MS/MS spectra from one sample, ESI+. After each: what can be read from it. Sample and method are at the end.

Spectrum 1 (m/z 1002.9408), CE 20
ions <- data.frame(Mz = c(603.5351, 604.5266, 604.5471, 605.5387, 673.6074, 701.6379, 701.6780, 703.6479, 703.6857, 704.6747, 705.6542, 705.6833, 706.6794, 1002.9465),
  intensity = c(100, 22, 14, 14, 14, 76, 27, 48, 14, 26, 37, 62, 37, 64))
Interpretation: Ion formula C64H124NO6+; adduct and structure open. Likely class: Glycerolipids. Confidence 0.93. tR 11.6 min.
Peak formulas, by exact mass: 603.5351: C39H71O4+ | 604.5266: C38H70NO4+ | 604.5471: C35H74NO6+ | 605.5387: C38H71NO4+• | 701.6780: C47H89O3+ | 703.6479: C45H85NO4+• | 1002.9465: precursor

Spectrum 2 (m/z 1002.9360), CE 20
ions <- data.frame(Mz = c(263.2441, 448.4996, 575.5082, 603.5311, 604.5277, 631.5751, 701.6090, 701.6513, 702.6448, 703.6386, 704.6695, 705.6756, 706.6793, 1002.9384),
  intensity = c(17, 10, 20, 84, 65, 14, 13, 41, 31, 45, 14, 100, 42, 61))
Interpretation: Ion formula C64H124NO6+; adduct and structure open. Likely class: Glycerolipids. Confidence 0.97. tR 11.6 min.
Peak formulas, by exact mass: 603.5311: C39H71O4+ | 604.5277: C38H70NO4+ | 702.6448: C45H84NO4+ | 705.6756: C46H89O4+ | 1002.9384: precursor

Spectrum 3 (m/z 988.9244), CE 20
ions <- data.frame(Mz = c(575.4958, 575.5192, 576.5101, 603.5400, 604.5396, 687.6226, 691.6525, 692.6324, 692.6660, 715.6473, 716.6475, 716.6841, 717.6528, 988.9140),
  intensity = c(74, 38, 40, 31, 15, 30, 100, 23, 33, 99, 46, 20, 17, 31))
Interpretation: Ion formula C63H122NO6+; adduct and structure open. Confidence 0.98. tR 11.4 min.
Peak formulas, by exact mass: 576.5101: C37H68O4+• | 604.5396: C39H72O4+• | 715.6473: C46H85NO4+•

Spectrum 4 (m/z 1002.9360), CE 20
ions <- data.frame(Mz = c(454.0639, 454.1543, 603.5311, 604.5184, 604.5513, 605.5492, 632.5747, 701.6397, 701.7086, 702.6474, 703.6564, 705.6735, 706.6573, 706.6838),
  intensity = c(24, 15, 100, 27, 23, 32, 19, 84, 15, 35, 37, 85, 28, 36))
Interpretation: Ion formula C64H124NO6+; adduct and structure open. Likely class: Glycerolipids. Confidence 0.96. tR 11.6 min.
Peak formulas, by exact mass: 603.5311: C39H71O4+ | 604.5513: C35H74NO6+ | 605.5492: C39H73O4+ | 632.5747: C41H76O4+• | 701.6397: C46H85O4+ | 702.6474: C46H86O4+• | 703.6564: C46H87O4+ | 705.6735: C46H89O4+

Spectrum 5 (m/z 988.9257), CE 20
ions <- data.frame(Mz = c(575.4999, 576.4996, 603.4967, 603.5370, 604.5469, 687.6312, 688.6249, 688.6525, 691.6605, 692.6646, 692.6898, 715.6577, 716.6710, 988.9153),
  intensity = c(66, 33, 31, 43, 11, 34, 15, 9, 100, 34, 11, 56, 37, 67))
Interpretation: Ion formula C63H122NO6+; adduct and structure open. Likely class: Glycerolipids. Confidence 0.99. tR 11.4 min.
Peak formulas, by exact mass: 575.4999: C37H67O4+ | 576.4996: C36H66NO4+ | 603.5370: C39H71O4+ | 604.5469: C35H74NO6+ | 687.6312: C45H83O4+ | 688.6249: C44H82NO4+ | 691.6605: C45H87O4+ | 692.6898: C45H90NO3+ | 715.6577: C47H87O4+ | 716.6710: C43H90NO6+ | 988.9153: precursor

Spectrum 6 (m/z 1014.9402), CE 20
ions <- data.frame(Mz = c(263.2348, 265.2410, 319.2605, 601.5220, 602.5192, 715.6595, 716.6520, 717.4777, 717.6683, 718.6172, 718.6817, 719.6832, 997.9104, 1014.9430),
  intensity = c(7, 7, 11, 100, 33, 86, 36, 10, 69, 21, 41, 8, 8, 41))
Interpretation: Ion formula C65H124NO6+; adduct and structure open. Confidence 0.98. tR 11.5 min.
Peak formulas, by exact mass: 601.5220: C39H69O4+ | 715.6595: C47H87O4+ | 716.6520: C46H86NO4+ | 717.6683: C46H87NO4+• | 997.9104: C65H121O6+ loss of NH3 | 1014.9430: precursor

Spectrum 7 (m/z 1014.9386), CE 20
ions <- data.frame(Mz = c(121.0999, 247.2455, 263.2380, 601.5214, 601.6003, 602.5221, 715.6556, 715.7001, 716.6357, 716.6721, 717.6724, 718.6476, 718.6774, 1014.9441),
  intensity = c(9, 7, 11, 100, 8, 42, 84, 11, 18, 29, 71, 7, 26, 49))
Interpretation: Ion formula C65H124NO6+; adduct and structure open. Likely class: Glycerolipids. Confidence 0.98. tR 11.4 min.
Peak formulas, by exact mass: 263.2380: C18H31O+ | 601.5214: C39H69O4+ | 715.6556: C47H87O4+ | 715.7001: C48H91O3+ | 716.6357: C46H84O5+• | 716.6721: C43H90NO6+ | 717.6724: C47H89O4+ | 1014.9441: precursor

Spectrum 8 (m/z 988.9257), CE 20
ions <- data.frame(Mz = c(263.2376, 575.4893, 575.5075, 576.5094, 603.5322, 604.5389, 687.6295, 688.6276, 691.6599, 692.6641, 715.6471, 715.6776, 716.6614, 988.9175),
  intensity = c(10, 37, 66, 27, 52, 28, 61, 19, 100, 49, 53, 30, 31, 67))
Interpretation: Formula only (level 4): ion C63H122NO6+; adduct uncertain. tR 11.4 min.
Peak formulas, by exact mass: 263.2376: C18H31O+ | 575.4893: C36H65NO4+• | 575.5075: C37H67O4+ | 603.5322: C39H71O4+ | 604.5389: C39H72O4+• | 687.6295: C45H83O4+ | 688.6276: C44H82NO4+ | 691.6599: C45H87O4+ | 715.6471: C46H85NO4+• | 715.6776: C44H91O6+ | 988.9175: precursor

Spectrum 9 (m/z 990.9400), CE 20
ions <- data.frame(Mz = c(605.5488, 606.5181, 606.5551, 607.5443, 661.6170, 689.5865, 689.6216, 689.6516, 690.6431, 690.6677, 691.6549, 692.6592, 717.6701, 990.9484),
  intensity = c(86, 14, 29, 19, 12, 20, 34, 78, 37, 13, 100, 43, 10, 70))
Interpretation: Ion formula C63H124NO6+; adduct and structure open. Likely class: Glycerolipids. Confidence 1.00. tR 11.7 min.
Peak formulas, by exact mass: 605.5488: C39H73O4+ | 606.5181: C38H70O5+• | 661.6170: C43H81O4+ | 690.6431: C44H84NO4+ | 691.6549: C45H87O4+ | 717.6701: C47H89O4+ | 990.9484: precursor

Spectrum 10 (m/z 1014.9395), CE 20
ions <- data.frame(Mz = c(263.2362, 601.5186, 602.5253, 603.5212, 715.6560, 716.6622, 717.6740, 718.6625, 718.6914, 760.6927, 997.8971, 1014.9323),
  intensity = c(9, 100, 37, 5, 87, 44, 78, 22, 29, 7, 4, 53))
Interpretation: Level 3: TG 62:3 | C65H120O6 | [M+NH4]+. Only the total of carbons and double bonds is known. tR 11.4 min.
Peak formulas, by exact mass: 263.2362: C18H31O+ | 601.5186: C39H69O4+ | 602.5253: C39H70O4+• | 715.6560: C47H87O4+ | 717.6740: C47H89O4+ | 1014.9323: precursor

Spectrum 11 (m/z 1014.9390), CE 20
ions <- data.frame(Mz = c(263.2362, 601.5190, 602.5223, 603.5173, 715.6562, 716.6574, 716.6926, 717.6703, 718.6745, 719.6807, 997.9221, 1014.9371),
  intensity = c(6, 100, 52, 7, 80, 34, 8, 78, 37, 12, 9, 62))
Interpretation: Ion formula C65H124NO6+; adduct and structure open. Likely class: Glycerolipids. Confidence 1.00. tR 11.4 min.
Peak formulas, by exact mass: 263.2362: C18H31O+ | 601.5190: C39H69O4+ | 602.5223: C39H70O4+• | 715.6562: C47H87O4+ | 716.6926: C47H90NO3+ | 717.6703: C47H89O4+ | 997.9221: C65H121O6+ loss of NH3 | 1014.9371: precursor

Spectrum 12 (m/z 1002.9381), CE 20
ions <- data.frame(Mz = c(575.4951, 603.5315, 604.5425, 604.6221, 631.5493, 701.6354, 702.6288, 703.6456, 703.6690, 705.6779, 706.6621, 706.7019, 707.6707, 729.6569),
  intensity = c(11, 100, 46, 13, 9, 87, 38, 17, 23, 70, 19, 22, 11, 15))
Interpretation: Ion formula C64H124NO6+; adduct and structure open. Likely class: Glycerolipids. Confidence 0.95. tR 11.6 min.
Peak formulas, by exact mass: 575.4951: C36H65NO4+• | 603.5315: C39H71O4+ | 604.5425: C39H72O4+• | 701.6354: C45H83NO4+• | 703.6456: C45H85NO4+• | 705.6779: C46H89O4+ | 706.7019: C46H92NO3+

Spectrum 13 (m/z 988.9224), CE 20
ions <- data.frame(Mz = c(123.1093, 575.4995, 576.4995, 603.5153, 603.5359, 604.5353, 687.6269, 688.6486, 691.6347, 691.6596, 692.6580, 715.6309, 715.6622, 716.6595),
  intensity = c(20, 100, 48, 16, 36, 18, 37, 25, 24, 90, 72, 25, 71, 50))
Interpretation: Ion formula C63H122NO6+; adduct and structure open. Likely class: Glycerolipids. Confidence 0.97. tR 11.4 min.
Peak formulas, by exact mass: 575.4995: C37H67O4+ | 576.4995: C36H66NO4+ | 603.5359: C39H71O4+ | 687.6269: C45H83O4+ | 688.6486: C41H86NO6+ | 691.6596: C45H87O4+ | 692.6580: C44H86NO4+ | 715.6622: C47H87O4+ | 716.6595: C46H86NO4+

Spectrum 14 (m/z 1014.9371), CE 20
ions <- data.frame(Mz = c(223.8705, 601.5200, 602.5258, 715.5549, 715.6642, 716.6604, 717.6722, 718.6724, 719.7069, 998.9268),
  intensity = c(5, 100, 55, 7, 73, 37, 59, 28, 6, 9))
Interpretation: Ion formula C65H124NO6+; adduct and structure open. Likely class: Glycerolipids. Confidence 1.00. tR 11.5 min.
Peak formulas, by exact mass: 601.5200: C39H69O4+ | 602.5258: C39H70O4+• | 715.6642: C47H87O4+ | 716.6604: C46H86NO4+ | 717.6722: C47H89O4+ | 718.6724: C46H88NO4+

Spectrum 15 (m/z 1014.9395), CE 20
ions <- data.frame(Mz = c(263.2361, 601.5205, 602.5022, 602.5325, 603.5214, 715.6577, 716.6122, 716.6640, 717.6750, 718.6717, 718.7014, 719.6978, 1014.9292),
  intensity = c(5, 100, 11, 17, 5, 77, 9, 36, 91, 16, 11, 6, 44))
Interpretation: Lipid: TG 62:3 (C65H120O6, [M+NH4]+). Only the total of carbons and double bonds is known. tR 11.5 min.
Peak formulas, by exact mass: 263.2361: C18H31O+ | 601.5205: C39H69O4+ | 602.5325: C35H72NO6+ | 715.6577: C47H87O4+ | 717.6750: C47H89O4+ | 718.6717: C46H88NO4+

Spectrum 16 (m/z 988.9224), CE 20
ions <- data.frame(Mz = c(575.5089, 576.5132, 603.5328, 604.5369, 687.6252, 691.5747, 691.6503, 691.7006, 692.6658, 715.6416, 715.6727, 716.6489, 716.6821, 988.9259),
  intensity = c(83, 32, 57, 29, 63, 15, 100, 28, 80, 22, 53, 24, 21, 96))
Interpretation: Ion formula C63H122NO6+; adduct and structure open. Likely class: Glycerolipids. Confidence 0.99. tR 11.4 min.
Peak formulas, by exact mass: 603.5328: C39H71O4+ | 687.6252: C45H83O4+ | 691.7006: C46H91O3+ | 988.9259: precursor

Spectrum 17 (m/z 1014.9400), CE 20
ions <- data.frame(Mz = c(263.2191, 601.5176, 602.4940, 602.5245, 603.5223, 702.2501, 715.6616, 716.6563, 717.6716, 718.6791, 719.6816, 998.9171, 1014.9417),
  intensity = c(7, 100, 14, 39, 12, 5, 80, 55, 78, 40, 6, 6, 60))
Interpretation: Ion formula C65H124NO6+; adduct and structure open. Likely class: Glycerolipids. Confidence 0.98. tR 11.4 min.
Peak formulas, by exact mass: 601.5176: C39H69O4+ | 602.4940: C38H66O5+• | 602.5245: C39H70O4+• | 715.6616: C47H87O4+ | 716.6563: C46H86NO4+ | 717.6716: C47H89O4+ | 998.9171: C64H120NO6+ loss of CH4 | 1014.9417: precursor

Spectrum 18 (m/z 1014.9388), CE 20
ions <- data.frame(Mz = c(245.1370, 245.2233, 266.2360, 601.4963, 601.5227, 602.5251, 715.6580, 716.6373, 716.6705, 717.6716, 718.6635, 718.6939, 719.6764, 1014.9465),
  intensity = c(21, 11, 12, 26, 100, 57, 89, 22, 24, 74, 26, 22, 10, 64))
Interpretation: triacylglycerol; TG 62:3; C65H120O6; [M+NH4]+. tR 11.5 min.
Peak formulas, by exact mass: 245.1370: C12H21O5+ | 601.5227: C39H69O4+ | 602.5251: C39H70O4+• | 715.6580: C47H87O4+ | 716.6705: C47H88O4+• | 717.6716: C47H89O4+ | 1014.9465: precursor

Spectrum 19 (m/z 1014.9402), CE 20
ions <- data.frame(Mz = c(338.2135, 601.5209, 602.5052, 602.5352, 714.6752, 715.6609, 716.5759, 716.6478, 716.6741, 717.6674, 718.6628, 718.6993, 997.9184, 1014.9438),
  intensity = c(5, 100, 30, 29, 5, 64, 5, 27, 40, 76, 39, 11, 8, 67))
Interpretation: Ion formula C65H124NO6+; adduct and structure open. Likely class: Glycerolipids. Confidence 0.98. tR 11.5 min.
Peak formulas, by exact mass: 338.2135: C22H28NO2+ | 601.5209: C39H69O4+ | 602.5352: C35H72NO6+ | 714.6752: C47H88NO3+ | 715.6609: C47H87O4+ | 716.6741: C43H90NO6+ | 717.6674: C46H87NO4+• | 997.9184: C65H121O6+ loss of NH3 | 1014.9438: precursor

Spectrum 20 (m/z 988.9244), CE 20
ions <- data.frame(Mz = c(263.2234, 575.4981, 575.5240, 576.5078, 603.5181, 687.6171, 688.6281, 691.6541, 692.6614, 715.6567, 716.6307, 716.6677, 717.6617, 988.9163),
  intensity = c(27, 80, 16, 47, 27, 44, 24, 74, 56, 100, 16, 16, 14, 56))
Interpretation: Level 4: C63H122NO6+. tR 11.4 min.
Peak formulas, by exact mass: 263.2234: C14H31O4+ | 575.5240: C34H71O6+ | 576.5078: C37H68O4+• | 603.5181: C38H69NO4+• | 687.6171: C44H81NO4+• | 688.6281: C44H82NO4+ | 715.6567: C47H87O4+ | 716.6307: C46H84O5+• | 716.6677: C47H88O4+• | 717.6617: C46H87NO4+• | 988.9163: precursor

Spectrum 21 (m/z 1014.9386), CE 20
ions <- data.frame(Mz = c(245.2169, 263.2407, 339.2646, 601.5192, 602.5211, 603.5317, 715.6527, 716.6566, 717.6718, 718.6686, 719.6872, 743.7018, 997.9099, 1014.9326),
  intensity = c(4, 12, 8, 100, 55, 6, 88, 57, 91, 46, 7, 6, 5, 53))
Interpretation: Formula only (level 4): ion C65H124NO6+; adduct uncertain. tR 11.4 min.
Peak formulas, by exact mass: 601.5192: C39H69O4+ | 603.5317: C39H71O4+ | 715.6527: C46H85NO4+• | 716.6566: C46H86NO4+ | 717.6718: C47H89O4+ | 718.6686: C46H88NO4+ | 719.6872: C47H91O4+ | 997.9099: C65H121O6+ loss of NH3 | 1014.9326: precursor

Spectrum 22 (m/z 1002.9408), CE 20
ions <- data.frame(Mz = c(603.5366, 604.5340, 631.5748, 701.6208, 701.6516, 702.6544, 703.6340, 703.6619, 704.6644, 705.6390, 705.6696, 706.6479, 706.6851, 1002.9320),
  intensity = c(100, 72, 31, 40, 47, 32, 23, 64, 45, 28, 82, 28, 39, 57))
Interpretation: The ion is best explained as C64H124NO6+. tR 11.6 min.
Peak formulas, by exact mass: 603.5366: C39H71O4+ | 604.5340: C38H70NO4+ | 702.6544: C46H86O4+• | 703.6619: C46H87O4+ | 705.6390: C45H85O5+ | 1002.9320: precursor

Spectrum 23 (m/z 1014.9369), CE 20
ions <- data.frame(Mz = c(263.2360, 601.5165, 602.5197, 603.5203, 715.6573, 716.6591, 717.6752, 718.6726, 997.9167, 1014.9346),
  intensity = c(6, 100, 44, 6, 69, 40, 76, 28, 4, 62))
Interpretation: Ion formula C65H124NO6+; adduct and structure open. Likely class: Glycerolipids. Confidence 0.98. tR 11.4 min.
Peak formulas, by exact mass: 263.2360: C18H31O+ | 601.5165: C39H69O4+ | 715.6573: C47H87O4+ | 716.6591: C46H86NO4+ | 717.6752: C47H89O4+ | 718.6726: C46H88NO4+ | 997.9167: C65H121O6+ loss of NH3 | 1014.9346: precursor

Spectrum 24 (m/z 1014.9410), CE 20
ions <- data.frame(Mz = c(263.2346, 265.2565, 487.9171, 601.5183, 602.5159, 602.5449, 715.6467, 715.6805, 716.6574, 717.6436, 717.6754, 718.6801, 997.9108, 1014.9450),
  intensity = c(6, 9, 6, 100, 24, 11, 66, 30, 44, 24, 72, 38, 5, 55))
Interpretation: Ion formula C65H124NO6+; adduct and structure open. Likely class: Glycerolipids. Confidence 0.98. tR 11.5 min.
Peak formulas, by exact mass: 601.5183: C39H69O4+ | 602.5159: C38H68NO4+ | 715.6467: C46H85NO4+• | 715.6805: C44H91O6+ | 716.6574: C46H86NO4+ | 717.6436: C46H85O5+ | 717.6754: C47H89O4+ | 997.9108: C65H121O6+ loss of NH3 | 1014.9450: precursor

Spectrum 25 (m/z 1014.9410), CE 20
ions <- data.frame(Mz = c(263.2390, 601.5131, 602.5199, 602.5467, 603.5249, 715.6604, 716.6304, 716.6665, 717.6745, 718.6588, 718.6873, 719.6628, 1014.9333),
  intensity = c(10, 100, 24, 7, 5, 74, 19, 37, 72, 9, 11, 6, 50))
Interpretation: Lipid: TG 62:3 (C65H120O6, [M+NH4]+). tR 11.5 min.
Peak formulas, by exact mass: 715.6604: C47H87O4+ | 716.6304: C46H84O5+• | 717.6745: C47H89O4+ | 1014.9333: precursor

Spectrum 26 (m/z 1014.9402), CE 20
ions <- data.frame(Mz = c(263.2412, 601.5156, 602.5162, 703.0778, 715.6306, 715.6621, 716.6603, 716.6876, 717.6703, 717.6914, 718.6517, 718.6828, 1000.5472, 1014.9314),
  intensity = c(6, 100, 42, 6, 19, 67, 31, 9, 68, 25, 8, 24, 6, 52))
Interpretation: Formula only (level 4): ion C65H124NO6+; adduct uncertain. tR 11.5 min.
Peak formulas, by exact mass: 601.5156: C39H69O4+ | 715.6621: C47H87O4+ | 716.6603: C46H86NO4+ | 716.6876: C47H90NO3+ | 717.6703: C47H89O4+ | 1014.9314: precursor

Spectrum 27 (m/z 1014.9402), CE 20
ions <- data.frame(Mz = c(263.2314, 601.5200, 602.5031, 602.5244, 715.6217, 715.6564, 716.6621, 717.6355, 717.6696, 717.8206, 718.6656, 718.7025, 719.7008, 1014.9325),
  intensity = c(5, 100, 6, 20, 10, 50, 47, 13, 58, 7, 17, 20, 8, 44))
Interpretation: Ion formula C65H124NO6+; adduct and structure open. Likely class: Glycerolipids. Confidence 0.98. tR 11.5 min.
Peak formulas, by exact mass: 601.5200: C39H69O4+ | 715.6217: C46H83O5+ | 715.6564: C47H87O4+ | 717.6355: C46H85O5+ | 717.8206: C51H105+ | 718.6656: C46H88NO4+ | 718.7025: C47H92NO3+ | 1014.9325: precursor

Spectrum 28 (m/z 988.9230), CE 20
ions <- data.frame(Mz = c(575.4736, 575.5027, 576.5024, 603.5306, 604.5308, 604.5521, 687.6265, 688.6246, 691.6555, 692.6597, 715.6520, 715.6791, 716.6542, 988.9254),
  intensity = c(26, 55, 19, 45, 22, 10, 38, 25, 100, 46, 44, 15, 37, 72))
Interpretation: Ion formula C63H122NO6+; adduct and structure open. Likely class: Glycerolipids. Confidence 1.00. tR 11.4 min.
Peak formulas, by exact mass: 575.5027: C37H67O4+ | 576.5024: C36H66NO4+ | 603.5306: C39H71O4+ | 604.5308: C38H70NO4+ | 604.5521: C35H74NO6+ | 687.6265: C45H83O4+ | 688.6246: C44H82NO4+ | 691.6555: C45H87O4+ | 715.6520: C46H85NO4+• | 715.6791: C44H91O6+ | 716.6542: C46H86NO4+ | 988.9254: precursor

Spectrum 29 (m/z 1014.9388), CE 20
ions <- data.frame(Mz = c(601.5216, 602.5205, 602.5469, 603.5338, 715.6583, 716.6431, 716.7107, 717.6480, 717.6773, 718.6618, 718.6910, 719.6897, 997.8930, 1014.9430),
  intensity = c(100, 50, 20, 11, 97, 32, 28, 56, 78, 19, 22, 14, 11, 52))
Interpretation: [M+NH4]+ of TG 62:3, C65H120O6 (rule-based lipid annotation). tR 11.5 min.
Peak formulas, by exact mass: 601.5216: C39H69O4+ | 603.5338: C39H71O4+ | 715.6583: C47H87O4+ | 717.6773: C47H89O4+ | 719.6897: C47H91O4+ | 1014.9430: precursor

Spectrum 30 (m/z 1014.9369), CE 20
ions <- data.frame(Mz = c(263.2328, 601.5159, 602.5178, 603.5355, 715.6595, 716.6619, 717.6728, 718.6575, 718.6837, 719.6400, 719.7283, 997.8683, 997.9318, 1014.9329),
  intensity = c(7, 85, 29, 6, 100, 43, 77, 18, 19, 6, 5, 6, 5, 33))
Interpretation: Ion formula C65H124NO6+; adduct and structure open. Likely class: Glycerolipids. Confidence 0.98. tR 11.4 min.
Peak formulas, by exact mass: 601.5159: C39H69O4+ | 603.5355: C39H71O4+ | 715.6595: C47H87O4+ | 717.6728: C47H89O4+ | 719.7283: C48H95O3+ | 1014.9329: precursor

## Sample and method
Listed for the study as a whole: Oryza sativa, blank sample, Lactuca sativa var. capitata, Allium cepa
MS platform: Waters Xevo G2 Q-Tof
Sample metadata: organism: Cucurbita maxima; tissue: seed
Dataset: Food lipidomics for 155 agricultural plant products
